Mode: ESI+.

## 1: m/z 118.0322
90.0380 (int. 100) (C3H8NS+ loss of CO)
100.0225 (int. 77) (C4H6NS+ loss of H2O)
101.0058 (int. 17) (C4H5OS+ loss of NH3)
Call: C4H8NOS+; most likely C4H7NOS as [M+H]+. No structure assigned. (p = 1.00). Elutes at 0.8 min.
Structure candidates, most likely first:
  homocysteine thiolactone, NC1CCSC1=O as [M+H]+: 34%
  Homocysteine, NC(CCS)C(=O)O as [M+H-H2O]+: 5%
  2-aminothiolan-3-one, NC1SCCC1=O as [M+H]+: 5%
  not listed: 56%

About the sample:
Mass spectrometer: Thermo Fusion
Material: metabolite standards
Run type: standard
Project: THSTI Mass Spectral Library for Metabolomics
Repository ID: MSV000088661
